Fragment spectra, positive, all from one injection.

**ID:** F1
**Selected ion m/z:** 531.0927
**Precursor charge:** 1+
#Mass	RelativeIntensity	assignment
217.050	5.68	C12H9O4+
243.029	6.29	C13H7O5+
245.044	2.51	C13H9O5+
259.060	18.49	C14H11O5+
260.064	1.30
273.039	18.71	C14H9O6+
274.045	1.93
285.040	1.48	C15H9O6+
315.050	5.91	C16H11O7+
409.274	0.75
441.097	0.78	C26H17O7+ (loss of C2H2O4)
443.075	1.11
445.092	3.90	C25H17O8+ (loss of C3H2O3)
457.092	1.82	C26H17O8+ (loss of C2H2O3)
467.076	2.60	C27H15O8+ (loss of CH2O2 + H2O)
485.086	1.92	C27H17O9+ (loss of CH2O2)
513.080	2.06
531.092	100.00	C28H19O11+ (precursor)
C28H19O11+; most likely C28H18O11 as [M+H]+. No structure assigned. (p = 0.98). Eluted at 303 s.
Structure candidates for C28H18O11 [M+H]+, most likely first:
dialtenuisol, COc1cc(O)c2c(=O)oc3c(-c4c(O)cc5c(c4O)c(=O)oc4cc(O)cc(C)c45)c(O)c(O)cc3c2c1 (0.16)
not listed (0.84)

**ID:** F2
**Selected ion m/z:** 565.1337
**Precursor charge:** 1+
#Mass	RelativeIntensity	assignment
243.065	21.45	C14H11O4+
259.060	4.05	C14H11O5+
271.060	9.69	C15H11O5+
272.067	7.50
455.113	6.90	C27H19O7+
470.100	6.83
483.108	5.45	C28H19O8+ (loss of CH6O4)
485.123	100.00	C28H21O8+ (loss of CH4O4)
486.128	16.87
501.118	7.07	C28H21O9+ (loss of CH2O2 + H2O)
529.113	43.19	C29H21O10+ (loss of 2 H2O)
530.116	7.20
C29H25O12+; most likely C29H24O12 as [M+H]+. No structure assigned. (p = 0.99). Eluted at 304 s.
Structure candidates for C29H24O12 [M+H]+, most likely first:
COc1cc(O)c(C(=O)O)c(-c2c(C)cc(O)c(O)c2-c2c(O)c(O)cc(C)c2-c2cc(O)cc(O)c2C(=O)O)c1 (in silico) (0.13)
not listed (0.87)

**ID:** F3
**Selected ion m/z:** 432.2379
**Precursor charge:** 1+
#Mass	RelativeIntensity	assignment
74.060	51.51	C3H8NO+
81.070	25.37	C6H9+
95.086	22.33	C7H11+
100.039	26.07	C4H6NO2+
102.055	35.57	C4H8NO2+
120.066	36.21	C4H10NO3+
161.132	36.99	C12H17+
164.071	28.83	C9H10NO2+
173.132	26.39	C13H17+
188.055	31.69	C7H10NO5+
195.117	26.90	C15H15+
214.107	22.27	C10H16NO4+
225.164	35.35	C17H21+
251.180	44.24	C19H23+
253.196	25.05	C19H25+
267.174	32.47	C19H23O+
269.193	28.93
271.206	48.36	C19H27O+
295.169	23.35	C20H23O2+
413.296	35.50
414.228	64.36	C24H32NO5+ (loss of H2O)
432.239	100.00	C24H34NO6+ (precursor)
Composition C24H34NO6+; not identified further. (p = 0.99). Eluted at 305 s.

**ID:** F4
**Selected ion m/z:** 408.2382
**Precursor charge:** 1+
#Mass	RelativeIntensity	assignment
56.050	5.42	C3H6N+
74.060	30.22	C3H8NO+
102.055	19.10	C4H8NO2+
120.066	100.00	C4H10NO3+
243.138	17.74	C16H19O2+
261.149	12.74	C16H21O3+
271.169	6.44	C18H23O2+
289.180	50.00	C18H25O3+
290.183	6.21
390.098	6.48
390.227	4.04	C22H32NO5+ (loss of H2O)
408.237	10.06	C22H34NO6+ (precursor)
C22H34NO6+; most likely C22H33NO6 as [M+H]+. No structure assigned. (p = 0.94). Eluted at 305 s.

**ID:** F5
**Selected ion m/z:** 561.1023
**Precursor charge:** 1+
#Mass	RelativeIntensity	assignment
313.071	7.65	C17H13O6+
325.034	23.62	C17H9O7+
438.073	9.28
451.084	9.05
453.098	16.92	C27H17O7+
466.068	11.79	C27H14O8+•
467.077	7.47	C27H15O8+ (loss of C2H6O4)
469.094	11.70	C27H17O8+ (loss of C2H4O4)
471.108	9.63	C27H19O8+ (loss of C2H2O4)
481.092	41.89	C28H17O8+ (loss of CH4O4)
482.066	6.76
484.078	9.86
487.103	10.93	C27H19O9+ (loss of C2H2O3)
497.087	58.79	C28H17O9+ (loss of CH2O2 + H2O)
498.089	9.71
499.103	100.00	C28H19O9+ (loss of CH2O3)
500.110	14.31	C28H20O9+•
515.097	28.76	C28H19O10+ (loss of CH2O2)
525.082	16.98	C29H17O10+ (loss of 2 H2O)
533.109	10.24	C28H21O11+ (loss of CO)
543.091	19.25	C29H19O11+ (loss of H2O)
561.103	16.74	C29H21O12+ (precursor)
C29H21O12+; most likely C29H20O12 as [M+H]+. No structure assigned. (p = 0.92). Eluted at 305 s.
Structure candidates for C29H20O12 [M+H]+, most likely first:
Alternarlactone B, COc1cc(O)c2c(c1)C1=CC(=O)C3(O)Oc4c(O)cc5oc(=O)c6c(O)cc(OC)cc6c5c4C3C1(C)OC2=O (0.13)
Verrulactone E, COc1cc(O)c2c(c1)C1=CC(=O)C3(O)c4c(OC)cc(O)c5c(=O)oc6cc(O)c(O)c(c6c45)C3C1(C)OC2=O (0.10)
not listed (0.77)

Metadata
Sample origin: Alternaria
MS platform: Q Exactive
Sample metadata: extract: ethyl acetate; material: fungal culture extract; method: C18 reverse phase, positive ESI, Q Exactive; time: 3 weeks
Title: Chemical and Genetic Fungal Diversity
Keywords: LCMS, ALTERNARIA
Accession: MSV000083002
